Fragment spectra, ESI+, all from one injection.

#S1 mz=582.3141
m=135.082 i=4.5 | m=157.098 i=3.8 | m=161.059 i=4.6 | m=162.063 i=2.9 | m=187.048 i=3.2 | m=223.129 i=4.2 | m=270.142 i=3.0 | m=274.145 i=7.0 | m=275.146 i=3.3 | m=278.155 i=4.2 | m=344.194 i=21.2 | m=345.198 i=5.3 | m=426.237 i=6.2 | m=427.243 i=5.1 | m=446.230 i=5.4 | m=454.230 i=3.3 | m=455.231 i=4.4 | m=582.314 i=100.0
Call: Unknown. Elutes at 4.7 min.

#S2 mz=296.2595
m=107.086 i=0.8 | m=109.102 i=0.5 | m=111.043 i=0.7 | m=121.100 i=1.0 <C9H13+> | m=125.061 i=1.0 | m=139.074 i=0.5 | m=142.086 i=22.5 <C7H12NO2+> | m=143.089 i=2.2 | m=170.118 i=0.7 | m=179.181 i=0.8 | m=197.190 i=0.5 | m=223.169 i=2.5 <C14H23O2+ (loss of C4H11N)> | m=224.169 i=0.5 | m=268.261 i=0.5 | m=296.260 i=100.0 <C18H34NO2+ precursor>
Call: Likely formula C18H33NO2 ([M+H]+, ion C18H34NO2+). Class: Fatty Acyls. Elutes at 7.0 min.

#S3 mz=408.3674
m=119.091 i=3.2 | m=133.086 i=14.2 | m=151.098 i=6.8 | m=177.113 i=7.4 | m=195.123 i=100.0 <C8H19O5+> | m=196.125 i=11.2 | m=197.129 i=3.9 | m=391.342 i=15.7 <C22H47O5+ (loss of NH3)>
Call: Likely formula C22H46O5 ([M+NH4]+, ion C22H50NO5+). Class: Organooxygen compounds. Elutes at 7.9 min.
Chance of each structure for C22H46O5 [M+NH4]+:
- 2-[2-[2-(2-tetradecoxyethoxy)ethoxy]ethoxy]ethanol, CCCCCCCCCCCCCCOCCOCCOCCOCCO, p=50%
- something else, p=50%

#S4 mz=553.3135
m=150.066 i=3.4 <C9H10O2+•> | m=215.070 i=6.1 <C13H11O3+> | m=267.260 i=5.0 | m=293.085 i=2.0 | m=303.120 i=2.5 <C15H20NaO5+> | m=337.107 i=2.0 <C18H18NaO5+> | m=431.276 i=3.3 <C24H40NaO5+> | m=441.195 i=5.1 | m=553.314 i=100.0 <C31H46NaO7+ precursor>
Call: Likely formula C31H46O7 ([M+Na]+, ion C31H46NaO7+). Another ion of the same compound would help confirm this. Elutes at 8.2 min.

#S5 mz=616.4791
m=101.057 i=31.3 | m=111.044 i=90.0 <C6H7O2+> | m=129.054 i=76.6 <C6H9O3+> | m=201.113 i=58.1 <C13H15NO+•> | m=255.197 i=62.0 <C15H27O3+> | m=327.252 i=99.4 <C19H35O4+> | m=328.261 i=35.3 | m=329.164 i=55.6 | m=438.300 i=20.4 | m=473.309 i=62.9 <C25H45O8+> | m=474.314 i=33.7 | m=495.297 i=24.6 | m=599.455 i=100.0 <C34H63O8+ (loss of NH3)> | m=601.445 i=26.8 | m=616.473 i=26.4 <C34H66NO8+ precursor>
Call: The ion is C34H66NO8+. Class: Fatty Acyls. Elutes at 10.8 min.

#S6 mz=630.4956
m=111.043 i=20.5 <C6H7O2+> | m=129.054 i=19.1 <C6H9O3+> | m=197.114 i=9.6 | m=215.128 i=22.1 <C11H19O4+> | m=216.132 i=10.9 | m=255.194 i=17.0 <C15H27O3+> | m=341.270 i=100.0 <C20H37O4+> | m=342.273 i=13.0 | m=343.171 i=7.1 | m=343.276 i=6.4 | m=359.277 i=8.1 <C20H39O5+> | m=403.246 i=8.3 | m=469.309 i=11.4 | m=487.334 i=10.0 | m=509.303 i=7.6 | m=613.471 i=34.7 <C35H65O8+ (loss of NH3)> | m=614.469 i=21.0 | m=630.488 i=12.3 <C35H68NO8+ precursor>
Call: Likely formula C35H64O8 ([M+NH4]+, ion C35H68NO8+). Elutes at 11.2 min.

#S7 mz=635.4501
m=111.045 i=1.3 <C6H7O2+> | m=158.964 i=1.8 | m=296.191 i=1.4 | m=509.306 i=7.0 <C26H46NaO8+> | m=510.309 i=2.5 | m=633.415 i=1.3 | m=635.450 i=100.0 <C35H64NaO8+ precursor>
Call: Likely formula C35H64O8 ([M+Na]+, ion C35H64NaO8+). Class: Fatty Acyls. Elutes at 11.6 min.

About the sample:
Source: Cyanobacteria
MS platform: maXis
Data set: Cyanobacteria Plate 32 33 34
